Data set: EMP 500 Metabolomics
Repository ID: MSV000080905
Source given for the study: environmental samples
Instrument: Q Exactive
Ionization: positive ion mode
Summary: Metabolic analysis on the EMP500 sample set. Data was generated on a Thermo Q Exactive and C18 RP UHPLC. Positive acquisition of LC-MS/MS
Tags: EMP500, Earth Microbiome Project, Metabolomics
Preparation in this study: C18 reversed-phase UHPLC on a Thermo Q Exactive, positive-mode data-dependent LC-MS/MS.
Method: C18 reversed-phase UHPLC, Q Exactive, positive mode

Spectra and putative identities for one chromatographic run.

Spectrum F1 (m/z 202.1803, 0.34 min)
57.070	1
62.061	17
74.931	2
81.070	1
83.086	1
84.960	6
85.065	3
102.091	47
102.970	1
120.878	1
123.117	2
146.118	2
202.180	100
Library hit: 4-Hydroxy-1-(2-hydroxyethyl)-2,2,6,6-tetramethylpiperidine; C11H23NO2; [M+H]+; CC1(C)CC(O)CC(C)(C)N1CCO.
Peak assignments: 62.061 C2H8NO+; 81.070 C6H9+; 83.086 C6H11+; 85.065 C5H9O+; 102.091 C5H12NO+; 123.117 C9H15+ (C2H9NO2 lost); 146.118 C7H16NO2+ (C4H8 lost); 202.180 C11H24NO2+ precursor

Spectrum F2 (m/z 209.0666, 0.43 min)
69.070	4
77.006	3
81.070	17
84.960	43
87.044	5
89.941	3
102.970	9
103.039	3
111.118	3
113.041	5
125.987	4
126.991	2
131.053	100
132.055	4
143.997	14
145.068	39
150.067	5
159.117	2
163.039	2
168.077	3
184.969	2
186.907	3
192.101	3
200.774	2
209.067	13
Unknown.

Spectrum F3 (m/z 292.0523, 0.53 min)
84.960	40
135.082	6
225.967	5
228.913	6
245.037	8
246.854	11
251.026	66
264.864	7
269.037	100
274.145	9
Unknown.

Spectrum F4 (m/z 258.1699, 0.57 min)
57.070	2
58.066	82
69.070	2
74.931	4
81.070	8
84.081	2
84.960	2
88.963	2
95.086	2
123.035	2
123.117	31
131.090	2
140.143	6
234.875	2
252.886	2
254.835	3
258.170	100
C13H24NO4+; most likely C13H23NO4 as [M+H]+. No structure assigned. Confidence 0.98.
Peak assignments: 58.066 C3H8N+; 81.070 C6H9+; 123.117 C9H15+; 140.143 C9H18N+; 258.170 C13H24NO4+ precursor
Candidates for C13H23NO4 [M+H]+, with the chance of each: 4-oxo-4-(2,2,6,6-tetramethylpiperidin-4-yl)oxybutanoic acid, CC1(C)CC(OC(=O)CCC(=O)O)CC(C)(C)N1 (39%); COC(=O)CC(=O)OC1CC(C)(C)NC(C)(C)C1 (7%); something else (54%)

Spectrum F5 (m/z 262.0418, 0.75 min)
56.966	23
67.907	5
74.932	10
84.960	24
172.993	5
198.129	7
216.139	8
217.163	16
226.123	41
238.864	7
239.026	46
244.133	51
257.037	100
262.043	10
Not annotated.

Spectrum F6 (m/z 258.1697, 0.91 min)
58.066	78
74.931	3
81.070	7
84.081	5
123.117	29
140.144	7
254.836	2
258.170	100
C13H24NO4+; most likely C13H23NO4 as [M+H]+. No structure assigned. Confidence 0.99.
Peak assignments: 58.066 C3H8N+; 81.070 C6H9+; 84.081 C5H10N+; 123.117 C9H15+; 140.144 C9H18N+; 258.170 C13H24NO4+ precursor
Candidates for C13H23NO4 [M+H]+, with the chance of each: 4-oxo-4-(2,2,6,6-tetramethylpiperidin-4-yl)oxybutanoic acid, CC1(C)CC(OC(=O)CCC(=O)O)CC(C)(C)N1 (39%); COC(=O)CC(=O)OC1CC(C)(C)NC(C)(C)C1 (7%); something else (54%)

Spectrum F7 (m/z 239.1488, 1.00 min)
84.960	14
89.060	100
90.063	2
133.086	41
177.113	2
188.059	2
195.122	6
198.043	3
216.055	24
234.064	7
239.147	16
Composition C10H23O6+; not identified further. May be an in-source fragment. Confidence 1.00.
Peak assignments: 89.060 C4H9O2+; 133.086 C6H13O3+; 195.122 C8H19O5+ (C2H4O lost); 239.147 C10H23O6+ precursor

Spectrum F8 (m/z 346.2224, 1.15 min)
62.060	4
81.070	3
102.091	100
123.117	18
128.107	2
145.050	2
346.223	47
Composition C17H32NO6+; not identified further. Confidence 0.99.
Peak assignments: 102.091 C5H12NO+; 123.117 C9H15+; 346.223 C17H32NO6+ precursor

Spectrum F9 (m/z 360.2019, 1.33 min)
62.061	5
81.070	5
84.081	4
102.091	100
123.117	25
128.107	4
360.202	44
Composition C17H30NO7+; not identified further. Confidence 0.97.
Peak assignments: 62.061 C2H8NO+; 81.070 C6H9+; 102.091 C5H12NO+; 123.117 C9H15+; 128.107 C7H14NO+; 360.202 C17H30NO7+ precursor

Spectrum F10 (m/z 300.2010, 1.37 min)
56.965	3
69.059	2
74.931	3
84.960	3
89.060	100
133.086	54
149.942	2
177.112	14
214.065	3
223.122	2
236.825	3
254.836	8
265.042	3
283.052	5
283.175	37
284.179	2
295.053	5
Best structure, with high confidence: Hexaethylene glycol, OCCOCCOCCOCCOCCOCCO (C12H26O7, [M+NH4]+). Confidence 0.92.
Peak assignments: 89.060 C4H9O2+ (*CCOCCO); 133.086 C6H13O3+ (*CCOCCOCCO); 283.175 C12H27O7+ (NH3 lost)
Candidates for C12H26O7 [M+NH4]+, with the chance of each: Hexaethylene glycol, OCCOCCOCCOCCOCCOCCO (92%); something else (8%)

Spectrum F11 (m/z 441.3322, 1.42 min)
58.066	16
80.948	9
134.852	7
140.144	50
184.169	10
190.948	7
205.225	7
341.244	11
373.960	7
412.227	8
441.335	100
C24H45N2O5+; most likely C24H44N2O5 as [M+H]+. No structure assigned. Confidence 0.94.
Peak assignments: 58.066 C3H8N+; 140.144 C9H18N+; 184.169 C11H22NO+; 341.244 C18H33N2O4+; 441.335 C24H45N2O5+ precursor

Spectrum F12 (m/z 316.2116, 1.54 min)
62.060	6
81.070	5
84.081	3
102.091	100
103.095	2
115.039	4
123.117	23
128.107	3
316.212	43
C16H30NO5+; most likely C16H29NO5 as [M+H]+. No structure assigned. Class: Fatty Acyls. Confidence 0.91.
Peak assignments: 62.060 C2H8NO+; 81.070 C6H9+; 102.091 C5H12NO+; 123.117 C9H15+; 316.212 C16H30NO5+ precursor
Candidates for C16H29NO5 [M+H]+, with the chance of each: COC(=O)CCC(=O)OCCN1C(C)(C)CC(O)CC1(C)C (11%); CC1(C)CC(OC(=O)CCCC(=O)O)CC(C)(C)N1CCO (in silico) (3%); COC(=O)CCC(=O)OC1CC(C)(C)N(CCO)C(C)(C)C1 (in silico) (3%); something else (83%)

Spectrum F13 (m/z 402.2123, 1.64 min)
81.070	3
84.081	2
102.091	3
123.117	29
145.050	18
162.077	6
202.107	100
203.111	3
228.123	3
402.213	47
Composition C19H32NO8+; not identified further. Confidence 0.98.
Peak assignments: 123.117 C9H15+; 145.050 C6H9O4+; 162.077 C6H12NO4+; 202.107 C9H16NO4+; 402.213 C19H32NO8+ precursor

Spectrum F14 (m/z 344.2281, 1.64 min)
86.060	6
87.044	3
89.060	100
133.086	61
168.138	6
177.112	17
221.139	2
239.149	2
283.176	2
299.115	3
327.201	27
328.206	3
Best structure, with high confidence: heptaethylene glycol, OCCOCCOCCOCCOCCOCCOCCO (C14H30O8, [M+NH4]+). Confidence 0.96.
Peak assignments: 89.060 C4H9O2+ (*CCOCCO); 133.086 C6H13O3+ (*CCOCCOCCO); 168.138 C10H18NO+; 177.112 C8H17O4+ (*CCOCCOCCOCCO); 327.201 C14H31O8+ (NH3 lost)
Candidates for C14H30O8 [M+NH4]+, with the chance of each: heptaethylene glycol, OCCOCCOCCOCCOCCOCCOCCO (96%); something else (4%)

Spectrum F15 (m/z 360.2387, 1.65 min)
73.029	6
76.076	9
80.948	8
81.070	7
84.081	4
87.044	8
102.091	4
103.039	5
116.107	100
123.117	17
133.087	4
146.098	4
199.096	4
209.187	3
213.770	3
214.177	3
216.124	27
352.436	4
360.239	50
C18H34NO6+; most likely C18H33NO6 as [M+H]+. No structure assigned. Confidence 0.91.
Peak assignments: 73.029 C3H5O2+; 76.076 C3H10NO+; 81.070 C6H9+; 84.081 C5H10N+; 87.044 C4H7O2+; 102.091 C5H12NO+; 103.039 C4H7O3+; 116.107 C6H14NO+; 123.117 C9H15+; 216.124 C10H18NO4+; 360.239 C18H34NO6+ precursor

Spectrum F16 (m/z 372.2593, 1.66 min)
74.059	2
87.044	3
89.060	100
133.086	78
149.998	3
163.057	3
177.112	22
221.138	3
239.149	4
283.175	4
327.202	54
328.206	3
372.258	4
C16H38NO8+; most likely C16H34O8 as [M+NH4]+. No structure assigned. Class: Organooxygen compounds. Confidence 0.95.
Peak assignments: 89.060 C4H9O2+; 133.086 C6H13O3+; 177.112 C8H17O4+; 327.202 C14H31O8+ (C2H7N lost); 372.258 C16H38NO8+ precursor
Candidates for C16H34O8 [M+NH4]+, with the chance of each: CCOCCOCCOCCOCCOCCOCCOCCO (20%); something else (80%)

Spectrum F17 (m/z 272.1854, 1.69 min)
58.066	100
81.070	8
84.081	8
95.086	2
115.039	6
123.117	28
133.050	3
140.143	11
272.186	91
Composition C14H26NO4+; not identified further. Class: Fatty Acyls. Confidence 1.00.
Peak assignments: 58.066 C3H8N+; 81.070 C6H9+; 84.081 C5H10N+; 115.039 C5H7O3+; 123.117 C9H15+; 140.143 C9H18N+; 272.186 C14H26NO4+ precursor

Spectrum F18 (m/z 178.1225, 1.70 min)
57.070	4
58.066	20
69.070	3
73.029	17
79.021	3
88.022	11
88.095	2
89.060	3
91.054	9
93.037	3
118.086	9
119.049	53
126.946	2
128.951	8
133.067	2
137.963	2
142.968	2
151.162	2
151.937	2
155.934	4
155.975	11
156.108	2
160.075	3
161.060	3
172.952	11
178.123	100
Composition C11H16NO+; not identified further. Confidence 1.00.
Peak assignments: 57.070 C4H9+; 58.066 C3H8N+; 69.070 C5H9+; 91.054 C7H7+ (C4H9NO lost); 119.049 C8H7O+ (C3H9N lost); 178.123 C11H16NO+ precursor
Candidates for C11H16NO [M]+, with the chance of each: trimethyl(phenacyl)azanium, C[N+](C)(C)CC(=O)c1ccccc1 (22%); (2-formylphenyl)methyl-trimethylazanium, C[N+](C)(C)Cc1ccccc1C=O (14%); (3-formylphenyl)methyl-trimethylazanium, C[N+](C)(C)Cc1cccc(C=O)c1 (10%); (4-formylphenyl)methyl-trimethylazanium, C[N+](C)(C)Cc1ccc(C=O)cc1 (3%); something else (51%)
